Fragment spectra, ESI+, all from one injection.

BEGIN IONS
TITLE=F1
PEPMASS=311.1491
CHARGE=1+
265.1434 999 C15H21O4+
233.1175 856 C14H17O3+
205.1227 398 C13H17O2+
311.1484 396 precursor
145.1012 282 C11H13+
99.0442 261 C5H7O2+
187.1120 254 C13H15O+
191.1064 244 C12H15O2+
215.1074 231 C14H15O2+
261.1123 204 C15H17O4+
173.0965 194 C12H13O+
293.1380 188 C16H21O5+
133.1012 183 C10H13+
185.1331 178 C14H17+
159.1169 177 C12H15+
93.0701 176 C7H9+
83.0493 170 C5H7O+
97.0649 169 C6H9O+
251.1273 167 C14H19O4+
107.0854 157 C8H11+
109.0646 154 C7H9O+
279.1208 152
219.1382 149 C14H19O2+
247.1323 143 C15H19O3+
119.0856 136 C9H11+
123.0803 128 C8H11O+
121.1012 125 C9H13+
105.0699 124 C8H9+
END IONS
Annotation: The ion is C16H23O6+. Confidence 1.00. It comes off at 400 s.

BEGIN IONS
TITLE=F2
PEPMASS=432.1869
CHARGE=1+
397.1500 999 C19H25O9+
379.1382 944 C19H23O8+
351.1439 698 C18H23O7+
333.1334 694 C18H21O6+
361.1277 503 C19H21O7+
273.1121 461 C16H17O4+
337.1286 425 C17H21O7+
301.1071 403 C17H17O5+
319.1173 403 C17H19O6+
365.1234 393 C18H21O8+
259.0966 319
291.1228 307 C16H19O5+
231.1031 305
351.1071 305 C17H19O8+
369.1541 301 C18H25O8+
315.1231 285 C18H19O5+
379.1772 280
287.1276 276 C17H19O4+
305.1019 266 C16H17O6+
347.1125 266 C18H19O7+
305.1392 260 C17H21O5+
245.1174 259
189.0914 250 C12H13O2+
323.1129 246 C16H19O7+
277.1074 238
227.1087 234
415.1620 231
383.1337 228 C18H23O9+
END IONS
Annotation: Ion C19H30NO10+, likely [M+NH4]+ of C19H26O10; structure open. Confidence 0.92. It comes off at 290 s.

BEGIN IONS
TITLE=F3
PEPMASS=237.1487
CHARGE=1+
237.1483 999 precursor
159.1170 311 C12H15+
219.1383 273 C14H19O2+
177.1274 227 C12H17O+
177.0912 128 C11H13O2+
163.0758 119 C10H11O2+
119.0855 119 C9H11+
133.1011 114 C10H13+
109.0648 101 C7H9O+
179.1066 99 C11H15O2+
173.1328 99 C13H17+
123.0805 95 C8H11O+
191.1429 94 C13H19O+
131.0854 92 C10H11+
107.0858 92 C8H11+
135.0803 89 C9H11O+
181.0861 87
111.0806 85 C7H11O+
121.0647 83 C8H9O+
161.0967 82 C11H13O+
179.1433 81
93.0702 80 C7H9+
99.0441 80
149.0963 80 C10H13O+
121.1013 79 C9H13+
145.1016 76 C11H13+
191.1069 72 C12H15O2+
95.0494 71
END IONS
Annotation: Level 3: related to the [M+H]+ ion of parthenolide, C=C1C(=O)OC2C1CCC(C)=CCCC1(C)OC21, with -C (-12.0000 Da). 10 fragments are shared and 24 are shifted. That gives C14H20O3 ([M+H]+). Treat the relationship as a lead only. It comes off at 404 s.

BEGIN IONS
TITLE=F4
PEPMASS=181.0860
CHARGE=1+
123.0441 999 C7H7O2+
123.0804 218 C8H11O+
95.0492 136 C6H7O+
181.0858 132 precursor
121.1013 36
99.0441 28 C5H7O2+
121.0647 28
135.0806 27 C9H11O+
93.0700 26 C7H9+
163.0753 26 C10H11O2+
163.1115 23
107.0856 22 C8H11+
139.0757 21 C8H11O2+
135.1168 15
153.0912 15 C9H13O2+
95.0856 11 C7H11+
149.0598 11
END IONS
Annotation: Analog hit: Vanillin | COc1cc(C=O)ccc1O | [M+H]+ | delta +28.0313 | +C2H4. 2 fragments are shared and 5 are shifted. Likely C10H12O3, observed as [M+H]+. The link is tentative. It comes off at 333 s.

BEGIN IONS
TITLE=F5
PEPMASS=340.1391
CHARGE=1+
266.1024 999 C13H16NO5+
340.1405 808 precursor
248.0918 733 C13H14NO4+
308.1130 652 C15H18NO6+
322.1292 531 C16H20NO6+
323.1130 487 C16H19O7+
323.1514 448
305.1388 440
305.1022 340 C16H17O6+
290.1026 296 C15H16NO5+
262.1064 280
322.1658 264
287.1281 256
162.0910 246 C10H12NO+
206.0807 244 C11H12NO3+
280.1182 237 C14H18NO5+
259.1324 231
259.0955 226
294.1325 214
277.1068 198 C15H17O5+
304.1194 178
287.0919 154 C16H15O5+
217.0862 144 C13H13O3+
304.1565 137
241.1220 136
276.1260 135
208.1194 128
277.1443 121
END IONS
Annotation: The ion is C16H22NO7+. Confidence 1.00. It comes off at 262 s.

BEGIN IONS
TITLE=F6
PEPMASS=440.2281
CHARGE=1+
137.0598 999 C8H9O2+
405.1973 679
201.1117 657 C10H17O4+
187.0967 452 C9H15O4+
405.1522 400
387.1816 354 C22H27O6+
359.1853 347 C21H27O5+
341.1751 325 C21H25O4+
169.0860 296 C9H13O3+
423.2028 294 C22H31O8+
299.1645 293 C19H23O3+
377.1582 292
327.1595 290 C20H23O4+
423.1517 267
155.0703 233 C8H11O3+
345.1700 209 C20H25O5+
345.1337 202 C19H21O6+
363.1436 191 C19H23O7+
359.1481 187
331.1541 187 C19H23O5+
377.1982 187
313.1434 176 C19H21O4+
440.2243 173 precursor
95.0492 167 C6H7O+
229.1228 166 C15H17O2+
391.1381 160
215.1070 158 C14H15O2+
173.0964 150 C12H13O+
END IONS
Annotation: Ion C22H34NO8+, likely [M+NH4]+ of C22H30O8; structure open. Confidence 0.96. It comes off at 407 s.

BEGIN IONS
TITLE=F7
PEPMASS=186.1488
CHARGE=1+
186.1489 999 precursor
137.0961 993 C9H13O+
109.1012 847 C8H13+
95.0856 806 C7H11+
119.0856 557 C9H11+
154.1227 349 C9H16NO+
91.0543 259 C7H7+
93.0700 242 C7H9+
134.0965 163
136.1122 97 C9H14N+
81.0701 63 C6H9+
112.1121 62 C7H14N+
100.0757 50
79.0545 43 C6H7+
95.0492 36
124.1121 31 C8H14N+
112.0758 31
109.0649 28
86.0602 27
111.0805 26
169.1225 22
107.0857 18 C8H11+
83.0858 17 C6H11+
84.0809 17
108.0809 15
98.0601 11
117.0699 10
END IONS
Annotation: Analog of gabapentin (NCC1(CC(=O)O)CCCCC1); mass difference +14.0157, +CH2. 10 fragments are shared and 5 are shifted. So [M+H]+ of C10H19NO2. The scaffold is a hypothesis. It comes off at 352 s.

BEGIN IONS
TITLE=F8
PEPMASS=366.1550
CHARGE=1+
366.1544 999 precursor
334.1287 606 C17H20NO6+
316.1183 400 C17H18NO5+
274.1077 292 C15H16NO4+
348.1458 163
302.1018 155 C16H16NO5+
288.1224 154 C16H18NO4+
349.1291 146 C18H21O7+
331.1508 66
331.1158 66
320.1507 64
242.0818 62
303.1233 55 C17H19O5+
330.1334 54 C18H20NO5+
284.0912 50 C16H14NO4+
302.1386 45 C17H20NO4+
349.1680 44
228.1029 39 C14H14NO2+
111.0440 37 C6H7O2+
260.0930 36
258.1122 34 C15H16NO3+
171.1164 33 C13H15+
285.1120 32 C17H17O4+
181.0493 32 C9H9O4+
201.0906 31 C13H13O2+
320.1116 31
306.1353 30
321.1432 29
END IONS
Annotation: The ion is C18H24NO7+. Confidence 1.00. It comes off at 253 s.

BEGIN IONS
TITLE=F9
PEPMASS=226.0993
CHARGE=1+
153.0102 999 C8H6ClO+
226.0995 993 precursor
161.9697 142
162.0077 96
117.9796 93
114.9564 71
84.9599 71
191.1429 54
173.1326 49
208.1411 47
143.9969 43
115.9640 43
122.1044 39
133.1013 38
209.1539 34
116.9715 32
148.1205 29
81.0702 29
132.9666 28
95.0853 25
150.0638 24
149.0595 24
143.9586 24
125.0963 22
100.0755 22
121.1010 21
125.0151 19
102.9702 18
END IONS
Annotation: The ion is C12H17ClNO+. Likely class: Benzene and substituted derivatives. Confidence 0.97. It comes off at 496 s.

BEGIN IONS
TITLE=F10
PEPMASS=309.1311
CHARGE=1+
309.1316 999 precursor
277.1055 157 C13H18NaO5+
291.1598 64
231.1375 54
145.1014 47 C11H13+
155.0103 43
119.0857 42 C9H11+
99.0441 40 C5H7O2+
135.0806 38 C9H11O+
217.1231 38 C14H17O2+
107.0856 37 C8H11+
221.1163 36
123.0806 36 C8H11O+
259.1330 35
291.1956 34
245.1542 34
109.0650 34 C7H9O+
249.1116 34 C14H17O4+
189.1278 33 C13H17O+
98.9844 32
133.1011 32 C10H13+
151.0754 32 C9H11O2+
277.1425 31
273.1493 31
171.1171 31 C13H15+
175.1121 30 C12H15O+
189.0913 29 C12H13O2+
203.1066 29 C13H15O2+
END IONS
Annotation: Ion C14H22NaO6+, likely [M+Na]+ of C14H22O6; structure open. Confidence 0.93. It comes off at 445 s.

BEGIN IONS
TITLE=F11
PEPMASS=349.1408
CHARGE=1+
186.0655 999 C10H11NaO2+•
331.1904 701
271.1690 523
221.1158 498
123.0806 481 C8H11O+
159.1164 463 C12H15+
285.1841 457
313.1800 446
229.1224 428 C15H17O2+
109.0649 418 C7H9O+
197.1322 414 C15H17+
119.0859 403 C9H11+
107.0856 385 C8H11+
105.0698 380 C8H9+
331.1546 367
257.1530 330 C17H21O2+
81.0699 326 C6H9+
239.1805 326
201.1279 322 C14H17O+
79.0543 313 C6H7+
183.1169 307 C14H15+
241.1943 299
161.0961 288 C11H13O+
131.0857 280 C10H11+
187.1126 279 C13H15O+
145.1016 277 C11H13+
121.1011 276 C9H13+
171.1169 275 C13H15+
END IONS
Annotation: The ion is C20H22NaO4+. This ion alone may not settle the call. Confidence 0.98. It comes off at 490 s.

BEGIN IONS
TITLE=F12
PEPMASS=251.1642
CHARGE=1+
251.1628 999 precursor
233.1537 853 C15H21O2+
99.0441 703
109.1013 651 C8H13+
191.1431 564 C13H19O+
173.1326 557 C13H17+
133.1013 483 C10H13+
175.1118 430 C12H15O+
107.0856 368 C8H11+
131.0856 349 C10H11+
147.1169 287 C11H15+
105.0699 250 C8H9+
145.1013 224 C11H13+
95.0492 208 C6H7O+
215.1431 201 C15H19O+
157.1012 184 C12H13+
121.1012 182 C9H13+
123.0804 173 C8H11O+
93.0699 167 C7H9+
119.0856 159 C9H11+
81.0701 149 C6H9+
189.1274 145 C13H17O+
123.1169 140 C9H15+
151.1120 139 C10H15O+
149.0965 134 C10H13O+
95.0856 134 C7H11+
91.0544 121 C7H7+
109.0648 118 C7H9O+
END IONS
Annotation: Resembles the [M+H-2H2O]+ spectrum of Dihydroartemisinin (CC1CCC2C(C)C(O)OC3OC4(C)CCC1C32OO4, m/z 249.1485); the precursor differs by +H2. (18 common, 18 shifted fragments) That gives C15H23O3+. The link is tentative. It comes off at 433 s.

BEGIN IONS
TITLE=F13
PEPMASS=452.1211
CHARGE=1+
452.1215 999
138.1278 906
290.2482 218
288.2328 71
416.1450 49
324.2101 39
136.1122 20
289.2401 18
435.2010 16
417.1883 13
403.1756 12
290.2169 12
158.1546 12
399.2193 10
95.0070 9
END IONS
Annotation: Unassigned. It comes off at 494 s.

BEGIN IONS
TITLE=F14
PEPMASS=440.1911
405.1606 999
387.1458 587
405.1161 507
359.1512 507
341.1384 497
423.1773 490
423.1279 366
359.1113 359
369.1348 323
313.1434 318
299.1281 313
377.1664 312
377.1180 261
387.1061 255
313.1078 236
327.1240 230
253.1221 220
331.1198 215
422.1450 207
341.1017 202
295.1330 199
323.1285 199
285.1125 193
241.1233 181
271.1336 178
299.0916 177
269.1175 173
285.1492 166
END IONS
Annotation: No annotation. It comes off at 259 s.

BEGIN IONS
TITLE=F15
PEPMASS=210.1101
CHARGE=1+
210.1109 999 precursor
103.0753 137 C5H11O2+
98.0603 120 C5H8NO+
192.1019 114
117.0912 106 C6H13O2+
113.0597 101 C6H9O2+
150.0903 96
164.1064 78
192.1388 71
178.0863 69
193.1441 57
124.0759 56 C7H10NO+
136.0755 44 C8H10NO+
182.1170 38
81.0703 37 C6H9+
136.1122 36 C9H14N+
121.1013 34 C9H13+
93.0701 30 C7H9+
99.0807 29 C6H11O+
89.0600 29 C4H9O2+
112.0755 28 C6H10NO+
122.0598 27 C7H8NO+
122.0963 25 C8H12N+
136.0845 23
109.0648 23 C7H9O+
100.0761 22 C5H10NO+
147.0803 22
107.0856 22 C8H11+
END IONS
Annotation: The ion is C9H17NNaO3+. This ion alone may not settle the call. Confidence 0.97. It comes off at 250 s.

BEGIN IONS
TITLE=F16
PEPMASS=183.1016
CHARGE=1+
123.0805 999 C8H11O+
151.0755 338 C9H11O2+
109.0649 328 C7H9O+
95.0856 284 C7H11+
81.0701 277 C6H9+
165.0912 249 C10H13O2+
141.0911 233 C8H13O2+
105.0699 202 C8H9+
147.0805 159
183.1017 133 precursor
91.0543 121 C7H7+
119.0856 105 C9H11+
107.0856 93 C8H11+
113.9638 91
121.1013 88
125.0598 88 C7H9O2+
79.0545 62 C6H7+
133.0648 59 C9H9O+
93.0700 49 C7H9+
137.0962 39 C9H13O+
131.9743 28
99.0441 21
141.9587 20
107.0491 18
95.0493 18 C6H7O+
109.1012 17 C8H13+
97.0648 15
159.9693 15
END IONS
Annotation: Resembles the [M+H]+ spectrum of Cantharidin (CC12C(=O)OC(=O)C1(C)C1CCC2O1, m/z 197.0808); the precursor differs by +H2 -O. (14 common, 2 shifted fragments) So [M+H]+ of C10H14O3. The link is tentative. It comes off at 267 s.

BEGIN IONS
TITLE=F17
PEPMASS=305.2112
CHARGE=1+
287.2003 999 C19H27O2+
269.1904 351 C19H25O+
245.1905 295
161.0962 240 C11H13O+
227.1795 229 C17H23+
119.0856 175 C9H11+
143.0858 163 C11H11+
85.0650 157
171.1171 139 C13H15+
213.1277 136
305.2110 131 precursor
133.1012 125 C10H13+
145.1012 122 C11H13+
185.1324 122 C14H17+
229.1591 120 C16H21O+
95.0856 114 C7H11+
287.1651 107
157.1017 102 C12H13+
217.1584 99 C15H21O+
159.1170 97 C12H15+
121.0648 92
93.0701 88 C7H9+
107.0856 87 C8H11+
109.1011 80 C8H13+
241.1951 80 C18H25+
199.1482 77 C15H19+
81.0703 72 C6H9+
225.1643 71 C17H21+
END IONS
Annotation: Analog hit: a known compound | CC(CCC(=O)O)C1CCC2C3CC(=O)C4CC(O)CCC4(C)C3CCC12C | [M+H-H2O]+ | delta -68.0626 | -C5H8. 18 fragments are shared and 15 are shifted. That gives C19H29O3+. The formula is firmer than the structure. It comes off at 512 s.

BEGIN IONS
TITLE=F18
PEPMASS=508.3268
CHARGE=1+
508.3286 999 precursor
490.3173 553 C28H44NO6+
110.0966 529 C7H12N+
89.0598 374
133.0860 198
473.1722 130
472.3038 125
434.3263 106 C26H44NO4+
409.1626 103
427.1709 101
93.0699 99 C7H9+
129.0545 98 C6H9O3+
123.0803 88 C8H11O+
473.2204 88
175.1106 86
491.1867 84
177.1121 83
95.0496 82 C6H7O+
445.1804 78
125.0598 76 C7H9O2+
135.0801 74 C9H11O+
455.2104 74
109.0649 72 C7H9O+
427.2236 72
87.0442 67 C4H7O2+
159.1169 65 C12H15+
83.0492 63 C5H7O+
145.1013 62 C11H13+
END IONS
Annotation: The ion is C28H46NO7+. Confidence 0.99. It comes off at 373 s.

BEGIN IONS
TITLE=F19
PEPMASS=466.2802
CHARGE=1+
448.2699 999 C25H38NO6+
466.2812 871 precursor
102.0551 154 C4H8NO2+
234.1487 131 C14H20NO2+
142.0867 104 C7H12NO2+
84.0446 92 C4H6NO+
124.0759 62 C7H10NO+
119.0858 53 C9H11+
449.2207 47
133.1016 40 C10H13+
135.0804 38
385.2022 36
107.0855 33
95.0855 30
413.2367 30
85.0648 30
128.0702 29
175.1108 29
125.0595 29
110.0599 28
165.0913 28
147.1156 28
111.0802 28
273.1433 27
343.1892 27
187.1122 26
121.0655 26
153.0920 25
END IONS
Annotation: The ion is C25H40NO7+. Confidence 1.00. It comes off at 461 s.

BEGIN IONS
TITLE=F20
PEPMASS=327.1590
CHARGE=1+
257.0809 999 C15H13O4+
286.1204 658 C17H18O4+•
149.0962 339 C10H13O+
119.0492 330 C8H7O+
131.0857 278 C10H11+
107.0855 258 C8H11+
239.0703 243 C15H11O3+
179.0704 238 C10H11O3+
163.0753 210 C10H11O2+
167.1068 196 C10H15O2+
147.0442 190 C9H7O2+
91.0543 174 C7H7+
105.0699 151 C8H9+
109.0651 151 C7H9O+
175.1125 150 C12H15O+
98.9843 142
271.0966 126 C16H15O4+
151.0757 122 C9H11O2+
107.0491 116 C7H7O+
254.0936 113 C16H14O3+•
121.1012 104 C9H13+
295.1523 93
135.0802 91 C9H11O+
95.0856 85 C7H11+
79.0546 85 C6H7+
139.1120 77 C9H15O+
85.0650 75 C5H9O+
97.0649 75 C6H9O+
END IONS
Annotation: The ion is C20H23O4+. Confidence 1.00. It comes off at 489 s.

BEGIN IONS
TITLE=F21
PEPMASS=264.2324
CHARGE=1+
219.1746 999 C15H23O+
264.2323 498 precursor
173.1175 20
155.1064 20
141.1271 20
247.1323 20
229.1235 19
246.2216 18
246.1571 15
163.1115 14
133.1012 13
193.1225 11
229.1799 11
169.0646 11
232.0970 11
END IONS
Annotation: The ion is C17H30NO+. Likely class: Benzene and substituted derivatives. Confidence 0.99. It comes off at 471 s.

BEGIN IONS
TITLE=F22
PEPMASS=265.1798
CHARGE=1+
219.1746 999 C15H23O+
247.1694 481 C16H23O2+
205.1588 480 C14H21O+
265.1799 275 precursor
149.0962 106 C10H13O+
159.1170 104 C12H15+
229.1589 91 C16H21O+
139.1118 76 C9H15O+
109.0649 70 C7H9O+
187.1482 58 C14H19+
137.0962 57
121.1012 54 C9H13+
163.1119 40 C11H15O+
177.1276 38 C12H17O+
95.0857 37 C7H11+
145.1014 33 C11H13+
177.1638 32 C13H21+
133.1011 31 C10H13+
187.1120 27
147.1169 26 C11H15+
165.0912 24 C10H13O2+
205.1221 23
161.1327 23 C12H17+
107.0856 20 C8H11+
81.0701 20
201.1635 19 C15H21+
214.1356 19
135.0804 18
END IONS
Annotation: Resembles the [M+H]+ spectrum of Terrecyclic Acid (C=C1C(=O)CC2C3CCC(C(=O)O)C12CC3(C)C, m/z 249.1485); the precursor differs by +CH4. 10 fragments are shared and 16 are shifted. That gives C16H24O3 ([M+H]+). The link is tentative. It comes off at 435 s.

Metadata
Source given for the study: environmental samples
MS platform: Q Exactive
Setting: coral reef
Material: reef water dissolved organic matter
Dataset: Moorea2021 Diel PearlJam Recharge
Tags: Coral reefs, DOM
